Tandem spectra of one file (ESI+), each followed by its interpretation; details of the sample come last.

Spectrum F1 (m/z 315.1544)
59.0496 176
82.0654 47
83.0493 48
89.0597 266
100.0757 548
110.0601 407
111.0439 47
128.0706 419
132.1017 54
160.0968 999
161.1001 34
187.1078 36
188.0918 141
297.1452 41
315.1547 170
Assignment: Precursor ion composition C14H23N2O6+; no structure assigned. tR 3.2 min.
Fragment ions: 59.0496 C3H7O+; 82.0654 C5H8N+; 83.0493 C5H7O+; 89.0597 C4H9O2+; 100.0757 C5H10NO+; 110.0601 C6H8NO+; 111.0439 C6H7O2+; 128.0706 C6H10NO2+; 132.1017 C6H14NO2+; 160.0968 C7H14NO3+; 188.0918 C8H14NO4+; 297.1452 C14H21N2O5+; 315.1547 C14H23N2O6+ (precursor)

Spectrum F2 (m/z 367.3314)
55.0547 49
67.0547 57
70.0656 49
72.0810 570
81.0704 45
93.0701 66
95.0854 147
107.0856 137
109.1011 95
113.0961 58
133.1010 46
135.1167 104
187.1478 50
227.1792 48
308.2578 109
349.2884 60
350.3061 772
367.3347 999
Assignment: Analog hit: FA 15:1 amide of putrescine | [M+H]+ | delta +56.0262 | +C3H4O. Formula C22H42N2O2, [M+H]+. The link is tentative. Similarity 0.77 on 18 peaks. tR 4.9 min.
Fragment ions: 55.0547 C4H7+; 67.0547 C5H7+; 70.0656 C4H8N+; 72.0810 C4H10N+; 81.0704 C6H9+; 93.0701 C7H9+; 95.0854 C7H11+; 107.0856 C8H11+; 109.1011 C8H13+; 113.0961 C7H13O+; 135.1167 C10H15+; 308.2578 C19H34NO2+; 350.3061 C22H40NO2+; 367.3347 C22H43N2O2+ (precursor)

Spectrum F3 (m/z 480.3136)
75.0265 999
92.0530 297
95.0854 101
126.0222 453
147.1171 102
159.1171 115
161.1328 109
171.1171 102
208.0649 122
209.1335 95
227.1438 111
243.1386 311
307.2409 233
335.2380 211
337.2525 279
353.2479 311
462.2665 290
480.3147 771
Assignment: Likely formula C27H45NO4S ([M+H]+, ion C27H46NO4S+). Likely class: Steroids and steroid derivatives. (p = 0.90). tR 4.8 min.
Fragment ions: 75.0265 C3H7S+; 92.0530 C3H10NS+; 95.0854 C7H11+; 126.0222 C2H8NO3S+; 147.1171 C11H15+; 159.1171 C12H15+; 161.1328 C12H17+; 171.1171 C13H15+; 209.1335 C16H17+; 227.1438 C16H19O+; 243.1386 C16H19O2+; 335.2380 C24H31O+; 337.2525 C24H33O+; 353.2479 C24H33O2+; 480.3147 C27H46NO4S+ (precursor)
Chance of each structure for C27H45NO4S [M+H]+: CSCCNC(=O)CCC(C)C1CCC2C3C(O)CC4CC(O)CCC4(C)C3CC(=O)C12C (in silico) 22%; not listed 78%

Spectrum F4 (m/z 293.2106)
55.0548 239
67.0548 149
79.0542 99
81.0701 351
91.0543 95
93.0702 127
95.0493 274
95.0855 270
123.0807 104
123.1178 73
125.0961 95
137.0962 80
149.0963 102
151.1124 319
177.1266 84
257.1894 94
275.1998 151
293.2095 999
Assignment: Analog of FA 18:4; mass difference +15.9949, +O. Likely C18H28O3, observed as [M+H]+. The link is tentative. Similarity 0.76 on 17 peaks. tR 6.4 min.
Fragment ions: 55.0548 C4H7+; 67.0548 C5H7+; 79.0542 C6H7+; 81.0701 C6H9+; 91.0543 C7H7+; 93.0702 C7H9+; 95.0493 C6H7O+; 95.0855 C7H11+; 123.0807 C8H11O+; 123.1178 C9H15+; 125.0961 C8H13O+; 137.0962 C9H13O+; 149.0963 C10H13O+; 151.1124 C10H15O+; 177.1266 C12H17O+; 293.2095 C18H29O3+ (precursor)

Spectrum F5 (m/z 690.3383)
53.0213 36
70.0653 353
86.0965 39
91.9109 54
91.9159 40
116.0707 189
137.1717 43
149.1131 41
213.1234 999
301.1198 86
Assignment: The ion is C30H52N5O11S+. (p = 0.91). tR 3.1 min.
Fragment ions: 70.0653 C4H8N+; 116.0707 C5H10NO2+; 213.1234 C10H17N2O3+

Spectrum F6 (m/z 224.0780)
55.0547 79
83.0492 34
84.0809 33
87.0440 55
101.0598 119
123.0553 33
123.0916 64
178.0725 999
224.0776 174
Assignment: Likely formula C8H9N5O3 ([M+H]+, ion C8H10N5O3+). (p = 0.92). tR 0.4 min.
Fragment ions: 55.0547 C4H7+; 87.0440 C4H7O2+; 101.0598 C5H9O2+; 178.0725 C7H8N5O+; 224.0776 C8H10N5O3+ (precursor)
Chance of each structure for C8H9N5O3 [M+H]+: 2-[(6-oxo-1,7-dihydropurin-2-yl)amino]propanoic acid, CC(Nc1nc2nc[nH]c2c(=O)[nH]1)C(=O)O 46%; not listed 54%

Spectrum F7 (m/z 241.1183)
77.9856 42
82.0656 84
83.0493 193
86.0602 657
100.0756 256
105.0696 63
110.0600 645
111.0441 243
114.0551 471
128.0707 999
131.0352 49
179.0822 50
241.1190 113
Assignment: The ion is C11H17N2O4+. (p = 1.00). tR 3.2 min.
Fragment ions: 82.0656 C5H8N+; 83.0493 C5H7O+; 86.0602 C4H8NO+; 100.0756 C5H10NO+; 105.0696 C8H9+; 110.0600 C6H8NO+; 111.0441 C6H7O2+; 114.0551 C5H8NO2+; 128.0707 C6H10NO2+; 179.0822 C9H11N2O2+; 241.1190 C11H17N2O4+ (precursor)

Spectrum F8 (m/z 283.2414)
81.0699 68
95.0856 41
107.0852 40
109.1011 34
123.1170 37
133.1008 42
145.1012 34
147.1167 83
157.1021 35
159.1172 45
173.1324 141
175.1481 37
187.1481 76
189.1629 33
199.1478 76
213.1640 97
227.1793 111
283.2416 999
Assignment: The ion is C21H31+. (p = 0.95). tR 7.1 min.
Fragment ions: 81.0699 C6H9+; 95.0856 C7H11+; 107.0852 C8H11+; 109.1011 C8H13+; 123.1170 C9H15+; 133.1008 C10H13+; 145.1012 C11H13+; 147.1167 C11H15+; 157.1021 C12H13+; 159.1172 C12H15+; 173.1324 C13H17+; 175.1481 C13H19+; 187.1481 C14H19+; 189.1629 C14H21+; 199.1478 C15H19+; 213.1640 C16H21+; 227.1793 C17H23+; 283.2416 C21H31+ (precursor)
Chance of each structure for C21H34O2 [M+H-2H2O]+: C=CC1CCC2C3C(O)CC4CC(O)CCC4(C)C3CCC12C 8%; C=CC1CCC2C3CCC4CC(O)CCC4(C)C3CC(O)C12C 8%; not listed 84%

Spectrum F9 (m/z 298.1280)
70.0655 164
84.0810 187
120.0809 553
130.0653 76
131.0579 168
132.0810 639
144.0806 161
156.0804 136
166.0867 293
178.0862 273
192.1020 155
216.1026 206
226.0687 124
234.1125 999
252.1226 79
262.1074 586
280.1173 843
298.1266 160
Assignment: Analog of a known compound (O=CC(NC(Cc1ccccc1)C(=O)O)C(O)C(O)C(O)CO); mass difference -30.0106, -CH2O. Formula C14H19NO6, [M+H]+. The link is tentative. tR 0.5 min.
Fragment ions: 120.0809 C8H10N+; 130.0653 C9H8N+; 132.0810 C9H10N+; 144.0806 C10H10N+; 156.0804 C11H10N+; 166.0867 C9H12NO2+; 178.0862 C10H12NO2+; 192.1020 C11H14NO2+; 216.1026 C13H14NO2+; 234.1125 C13H16NO3+; 252.1226 C13H18NO4+; 262.1074 C14H16NO4+; 280.1173 C14H18NO5+; 298.1266 C14H20NO6+ (precursor)

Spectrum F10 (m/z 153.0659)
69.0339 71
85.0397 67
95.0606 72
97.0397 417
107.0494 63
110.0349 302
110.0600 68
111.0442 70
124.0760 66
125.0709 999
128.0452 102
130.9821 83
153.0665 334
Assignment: The ion is C7H9N2O2+. (p = 1.00). tR 0.5 min.
Fragment ions: 69.0339 C4H5O+; 85.0397 C3H5N2O+; 95.0606 C5H7N2+; 97.0397 C4H5N2O+; 110.0600 C6H8NO+; 111.0442 C6H7O2+; 125.0709 C6H9N2O+; 153.0665 C7H9N2O2+ (precursor)
Chance of each structure for C7H10N2O3 [M+H-H2O]+: 4-(2-oxo-1H-imidazol-3-yl)butanoic acid, O=C(O)CCCn1cc[nH]c1=O 18%; not listed 82%

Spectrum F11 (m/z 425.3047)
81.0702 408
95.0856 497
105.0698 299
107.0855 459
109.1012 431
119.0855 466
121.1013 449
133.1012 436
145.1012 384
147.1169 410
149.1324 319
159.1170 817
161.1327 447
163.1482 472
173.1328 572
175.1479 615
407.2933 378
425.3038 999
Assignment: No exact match. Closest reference: enoxolone, CC1(C(=O)O)CCC2(C)CCC3(C)C(=CC(=O)C4C5(C)CCC(O)C(C)(C)C5CCC43C)C2C1 ([M+H-H2O]+ 453.3363), shifted by -28.0313 (-C2H4). That gives C28H41O3+. The link is tentative. tR 4.9 min.
Fragment ions: 81.0702 C6H9+; 95.0856 C7H11+; 105.0698 C8H9+; 107.0855 C8H11+; 109.1012 C8H13+; 119.0855 C9H11+; 121.1013 C9H13+; 133.1012 C10H13+; 145.1012 C11H13+; 147.1169 C11H15+; 149.1324 C11H17+; 159.1170 C12H15+; 161.1327 C12H17+; 163.1482 C12H19+; 173.1328 C13H17+; 175.1479 C13H19+; 407.2933 C28H39O2+; 425.3038 C28H41O3+ (precursor)

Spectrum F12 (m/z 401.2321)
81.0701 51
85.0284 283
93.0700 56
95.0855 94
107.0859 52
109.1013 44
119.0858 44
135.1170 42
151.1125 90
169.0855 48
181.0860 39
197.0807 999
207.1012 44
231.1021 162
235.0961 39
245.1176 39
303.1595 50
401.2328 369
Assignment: The ion is C24H33O5+. (p = 0.99). tR 6.7 min.
Fragment ions: 81.0701 C6H9+; 85.0284 C4H5O2+; 93.0700 C7H9+; 95.0855 C7H11+; 107.0859 C8H11+; 109.1013 C8H13+; 119.0858 C9H11+; 135.1170 C10H15+; 151.1125 C10H15O+; 169.0855 C9H13O3+; 197.0807 C10H13O4+; 207.1012 C12H15O3+; 231.1021 C14H15O3+; 303.1595 C18H23O4+; 401.2328 C24H33O5+ (precursor)

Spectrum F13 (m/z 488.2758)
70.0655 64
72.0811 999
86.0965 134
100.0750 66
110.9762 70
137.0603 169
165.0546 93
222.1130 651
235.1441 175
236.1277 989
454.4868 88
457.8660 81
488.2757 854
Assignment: The ion is C26H38N3O6+. Likely class: Phenols. (p = 0.98). tR 2.7 min.
Fragment ions: 70.0655 C4H8N+; 72.0811 C4H10N+; 86.0965 C5H12N+; 100.0750 C5H10NO+; 137.0603 C8H9O2+; 165.0546 C9H9O3+; 222.1130 C12H16NO3+; 235.1441 C13H19N2O2+; 236.1277 C13H18NO3+; 488.2757 C26H38N3O6+ (precursor)

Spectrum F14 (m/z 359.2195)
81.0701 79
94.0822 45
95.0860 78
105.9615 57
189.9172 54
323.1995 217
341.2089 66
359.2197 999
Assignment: Likely formula C20H32O4 ([M+Na]+, ion C20H32NaO4+). (p = 0.95). tR 5.1 min.
Fragment ions: 81.0701 C6H9+; 95.0860 C7H11+; 341.2089 C20H30NaO3+; 359.2197 C20H32NaO4+ (precursor)
Chance of each structure for C20H32O4 [M+Na]+: Prostaglandin A1, CCCCCC(O)C=CC1C=CC(=O)C1CCCCCCC(=O)O 48%; PGB1, CCCCCC(O)C=CC1=C(CCCCCCC(=O)O)C(=O)CC1 11%; not listed 41%

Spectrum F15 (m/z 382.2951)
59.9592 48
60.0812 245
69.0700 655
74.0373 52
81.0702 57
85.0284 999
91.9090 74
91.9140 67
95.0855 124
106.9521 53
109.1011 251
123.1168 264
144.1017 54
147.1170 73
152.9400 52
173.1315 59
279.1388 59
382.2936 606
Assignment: The ion is C22H40NO4+. (p = 1.00). tR 5.4 min.
Fragment ions: 60.0812 C3H10N+; 69.0700 C5H9+; 81.0702 C6H9+; 85.0284 C4H5O2+; 95.0855 C7H11+; 109.1011 C8H13+; 123.1168 C9H15+; 144.1017 C7H14NO2+; 147.1170 C11H15+; 173.1315 C13H17+; 382.2936 C22H40NO4+ (precursor)

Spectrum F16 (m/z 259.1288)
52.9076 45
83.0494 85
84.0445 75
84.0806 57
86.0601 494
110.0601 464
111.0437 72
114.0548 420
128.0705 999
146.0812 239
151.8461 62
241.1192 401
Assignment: The ion is C11H19N2O5+. Likely class: Carboxylic acids and derivatives. (p = 1.00). tR 3.2 min.
Fragment ions: 83.0494 C5H7O+; 84.0445 C4H6NO+; 84.0806 C5H10N+; 86.0601 C4H8NO+; 110.0601 C6H8NO+; 111.0437 C6H7O2+; 114.0548 C5H8NO2+; 128.0705 C6H10NO2+; 146.0812 C6H12NO3+; 241.1192 C11H17N2O4+

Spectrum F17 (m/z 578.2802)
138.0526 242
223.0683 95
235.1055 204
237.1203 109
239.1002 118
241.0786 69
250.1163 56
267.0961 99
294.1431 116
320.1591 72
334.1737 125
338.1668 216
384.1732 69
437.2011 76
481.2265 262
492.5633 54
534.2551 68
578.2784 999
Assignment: Likely formula C25H41N5O9 ([M+Na]+, ion C25H41N5NaO9+). (p = 0.91). tR 2.3 min.
Fragment ions: 138.0526 C5H9NNaO2+; 235.1055 C10H16N2NaO3+; 239.1002 C9H16N2NaO4+; 250.1163 C10H17N3NaO3+; 294.1431 C12H21N3NaO4+; 320.1591 C14H23N3NaO4+; 334.1737 C15H25N3NaO4+; 338.1668 C11H24N5O7+; 437.2011 C18H30N4NaO7+; 481.2265 C20H34N4NaO8+; 578.2784 C25H41N5NaO9+ (precursor)

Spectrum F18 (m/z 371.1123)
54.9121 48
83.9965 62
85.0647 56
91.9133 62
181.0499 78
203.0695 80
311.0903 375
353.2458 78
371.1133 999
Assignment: The ion is C20H19O7+. (p = 0.99). tR 3.8 min.
Fragment ions: 85.0647 C5H9O+; 181.0499 C9H9O4+; 203.0695 C12H11O3+; 311.0903 C18H15O5+; 371.1133 C20H19O7+ (precursor)

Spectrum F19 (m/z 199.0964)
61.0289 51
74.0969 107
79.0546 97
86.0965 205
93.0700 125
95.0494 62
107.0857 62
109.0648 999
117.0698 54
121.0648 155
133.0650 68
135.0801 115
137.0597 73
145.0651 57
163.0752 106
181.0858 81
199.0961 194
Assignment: Best formula C10H14O4 as [M+H]+; not identified further. tR 2.3 min.
Fragment ions: 61.0289 C2H5O2+; 79.0546 C6H7+; 93.0700 C7H9+; 95.0494 C6H7O+; 107.0857 C8H11+; 109.0648 C7H9O+; 117.0698 C9H9+; 121.0648 C8H9O+; 133.0650 C9H9O+; 135.0801 C9H11O+; 137.0597 C8H9O2+; 145.0651 C10H9O+; 163.0752 C10H11O2+; 181.0858 C10H13O3+; 199.0961 C10H15O4+ (precursor)

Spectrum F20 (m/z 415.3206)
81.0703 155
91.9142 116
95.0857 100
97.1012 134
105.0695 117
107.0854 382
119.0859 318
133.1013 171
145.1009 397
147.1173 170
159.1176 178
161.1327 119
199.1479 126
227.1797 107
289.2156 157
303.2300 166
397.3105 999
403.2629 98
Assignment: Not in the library, but it fragments like 3-hydroxy-5-cholestenoic acid (CC(CCCC(C)C1CCC2C3CC=C4CC(O)CCC4(C)C3CCC12C)C(=O)O) offset by -2.0157 = -H2. Ion C27H43O3+, neutral C27H42O3. The scaffold is a hypothesis. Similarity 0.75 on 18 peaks. tR 5.8 min.
Fragment ions: 81.0703 C6H9+; 95.0857 C7H11+; 97.1012 C7H13+; 105.0695 C8H9+; 107.0854 C8H11+; 119.0859 C9H11+; 133.1013 C10H13+; 145.1009 C11H13+; 147.1173 C11H15+; 159.1176 C12H15+; 161.1327 C12H17+; 199.1479 C15H19+; 227.1797 C17H23+; 289.2156 C19H29O2+; 397.3105 C27H41O2+

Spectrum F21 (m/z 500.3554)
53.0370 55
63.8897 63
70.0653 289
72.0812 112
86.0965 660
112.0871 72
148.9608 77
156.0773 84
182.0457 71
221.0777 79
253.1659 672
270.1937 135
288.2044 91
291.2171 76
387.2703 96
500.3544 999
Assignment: Likely formula C23H45N7O5 ([M+H]+, ion C23H46N7O5+). (p = 0.90). tR 2.6 min.
Fragment ions: 70.0653 C4H8N+; 72.0812 C4H10N+; 86.0965 C5H12N+; 112.0871 C5H10N3+; 156.0773 C6H10N3O2+; 221.0777 C8H9N6O2+; 253.1659 C12H21N4O2+; 387.2703 C17H35N6O4+; 500.3544 C23H46N7O5+ (precursor)

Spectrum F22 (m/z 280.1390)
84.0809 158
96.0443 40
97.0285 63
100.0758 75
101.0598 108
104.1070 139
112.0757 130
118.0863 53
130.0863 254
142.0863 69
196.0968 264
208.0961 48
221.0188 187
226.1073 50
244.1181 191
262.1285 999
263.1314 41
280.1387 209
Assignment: Likely formula C11H21NO7 ([M+H]+, ion C11H22NO7+). (p = 0.96). tR 0.3 min.
Fragment ions: 84.0809 C5H10N+; 96.0443 C5H6NO+; 97.0285 C5H5O2+; 100.0758 C5H10NO+; 101.0598 C5H9O2+; 104.1070 C5H14NO+; 112.0757 C6H10NO+; 118.0863 C5H12NO2+; 130.0863 C6H12NO2+; 142.0863 C7H12NO2+; 196.0968 C10H14NO3+; 208.0961 C11H14NO3+; 226.1073 C11H16NO4+; 244.1181 C11H18NO5+; 262.1285 C11H20NO6+; 280.1387 C11H22NO7+ (precursor)
Chance of each structure for C11H21NO7 [M+H]+: O=C(O)CCCCNCC(=O)C(O)C(O)C(O)CO 17%; O=CC(NCCCCC(=O)O)C(O)C(O)C(O)CO 5%; O=C(O)CCCCNCC1(O)OC(CO)C(O)C1O (in silico) 3%; not listed 75%

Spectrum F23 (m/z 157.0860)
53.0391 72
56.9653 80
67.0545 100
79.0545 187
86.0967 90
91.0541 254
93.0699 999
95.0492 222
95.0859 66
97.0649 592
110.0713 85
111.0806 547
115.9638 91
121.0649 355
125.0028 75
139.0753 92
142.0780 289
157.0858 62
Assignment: The ion is C8H13O3+. (p = 1.00). tR 2.4 min.
Fragment ions: 53.0391 C4H5+; 67.0545 C5H7+; 79.0545 C6H7+; 91.0541 C7H7+; 93.0699 C7H9+; 95.0492 C6H7O+; 95.0859 C7H11+; 97.0649 C6H9O+; 111.0806 C7H11O+; 121.0649 C8H9O+; 139.0753 C8H11O2+; 157.0858 C8H13O3+ (precursor)

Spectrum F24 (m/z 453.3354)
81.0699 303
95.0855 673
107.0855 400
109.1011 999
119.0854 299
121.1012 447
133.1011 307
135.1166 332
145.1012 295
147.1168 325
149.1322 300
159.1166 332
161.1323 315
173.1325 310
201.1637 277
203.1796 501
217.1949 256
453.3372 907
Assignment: The ion is C30H45O3+. Likely class: Prenol lipids. (p = 1.00). tR 5.3 min.
Fragment ions: 81.0699 C6H9+; 95.0855 C7H11+; 107.0855 C8H11+; 109.1011 C8H13+; 119.0854 C9H11+; 121.1012 C9H13+; 133.1011 C10H13+; 135.1166 C10H15+; 145.1012 C11H13+; 147.1168 C11H15+; 149.1322 C11H17+; 159.1166 C12H15+; 161.1323 C12H17+; 173.1325 C13H17+; 201.1637 C15H21+; 203.1796 C15H23+; 217.1949 C16H25+; 453.3372 C30H45O3+ (precursor)

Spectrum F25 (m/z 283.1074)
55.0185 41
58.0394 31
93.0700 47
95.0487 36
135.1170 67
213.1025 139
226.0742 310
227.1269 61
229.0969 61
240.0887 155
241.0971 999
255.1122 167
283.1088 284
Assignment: Best ion formula, uncertain: C16H15N2O3+. Another ion of the same compound would help confirm this. (p = 0.89). tR 3.6 min.
Fragment ions: 55.0185 C3H3O+; 93.0700 C7H9+; 213.1025 C13H13N2O+; 226.0742 C13H10N2O2+•; 229.0969 C13H13N2O2+; 240.0887 C14H12N2O2+•; 241.0971 C14H13N2O2+; 255.1122 C15H15N2O2+; 283.1088 C16H15N2O3+ (precursor)

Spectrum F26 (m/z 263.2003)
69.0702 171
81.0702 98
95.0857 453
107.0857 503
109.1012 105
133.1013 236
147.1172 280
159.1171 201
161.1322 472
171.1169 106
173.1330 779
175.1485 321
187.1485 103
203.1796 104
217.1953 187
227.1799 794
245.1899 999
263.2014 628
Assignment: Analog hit: 5-hydroxyculmorin | CC1(C)C(O)CCC2(C)C3C(O)CC2(C)C(O)C31 | [M+H-H2O]+ | delta +26.0157 | +C2H2. That gives C17H27O2+. Suggests C2H2 more (two carbons and a double bond). The link is tentative. tR 6.2 min.
Fragment ions: 69.0702 C5H9+; 81.0702 C6H9+; 95.0857 C7H11+; 107.0857 C8H11+; 109.1012 C8H13+; 133.1013 C10H13+; 147.1172 C11H15+; 159.1171 C12H15+; 161.1322 C12H17+; 173.1330 C13H17+; 175.1485 C13H19+; 187.1485 C14H19+; 203.1796 C15H23+; 217.1953 C16H25+; 227.1799 C17H23+; 245.1899 C17H25O+; 263.2014 C17H27O2+ (precursor)

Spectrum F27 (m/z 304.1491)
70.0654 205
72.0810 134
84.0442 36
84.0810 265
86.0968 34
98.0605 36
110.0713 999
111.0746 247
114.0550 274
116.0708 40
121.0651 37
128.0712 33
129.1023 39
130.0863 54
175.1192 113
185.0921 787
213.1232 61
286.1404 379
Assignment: Likely formula C12H21N3O6 ([M+H]+, ion C12H22N3O6+). (p = 0.94). tR 0.4 min.
Fragment ions: 70.0654 C4H8N+; 72.0810 C4H10N+; 84.0810 C5H10N+; 110.0713 C5H8N3+; 114.0550 C5H8NO2+; 116.0708 C5H10NO2+; 130.0863 C6H12NO2+; 185.0921 C8H13N2O3+; 213.1232 C10H17N2O3+; 286.1404 C12H20N3O5+
Chance of each structure for C12H21N3O6 [M+H]+: Nicotianamine, NC(CCNC(CCN1CCC1C(=O)O)C(=O)O)C(=O)O 48%; not listed 52%

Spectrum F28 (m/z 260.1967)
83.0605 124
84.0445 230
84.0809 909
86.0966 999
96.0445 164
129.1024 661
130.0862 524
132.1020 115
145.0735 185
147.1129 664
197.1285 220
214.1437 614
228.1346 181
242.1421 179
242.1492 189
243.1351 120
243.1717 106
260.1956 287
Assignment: The ion is C12H26N3O3+. Likely class: Carboxylic acids and derivatives. (p = 1.00). tR 0.5 min.
Fragment ions: 83.0605 C4H7N2+; 84.0445 C4H6NO+; 84.0809 C5H10N+; 86.0966 C5H12N+; 96.0445 C5H6NO+; 129.1024 C6H13N2O+; 130.0862 C6H12NO2+; 132.1020 C6H14NO2+; 147.1129 C6H15N2O2+; 197.1285 C10H17N2O2+; 214.1437 C11H20NO3+; 260.1956 C12H26N3O3+ (precursor)

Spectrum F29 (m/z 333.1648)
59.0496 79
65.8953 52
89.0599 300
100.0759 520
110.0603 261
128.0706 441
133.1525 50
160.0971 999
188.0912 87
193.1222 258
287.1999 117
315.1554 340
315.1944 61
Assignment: Likely formula C14H24N2O7 ([M+H]+, ion C14H25N2O7+). Likely class: Carboxylic acids and derivatives. (p = 0.94). tR 3.2 min.
Fragment ions: 59.0496 C3H7O+; 89.0599 C4H9O2+; 100.0759 C5H10NO+; 110.0603 C6H8NO+; 128.0706 C6H10NO2+; 160.0971 C7H14NO3+; 188.0912 C8H14NO4+; 193.1222 C12H17O2+; 315.1554 C14H23N2O6+

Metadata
Source: Mus musculus
MS platform: Q Exactive
Latitude and longitude as deposited: 40.10 N, 107.25 W
Strain: C57BL/6N
Method: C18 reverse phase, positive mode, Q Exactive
Treatment: vehicle (borate-buffered saline)
Time: day -1
Social defeat: SHC
Material: feces
Setting: chronic disruption of rhythms
Project: ONR Primary - Stool
Keywords: GNPS, stool, sleep, metabolomics
Accession: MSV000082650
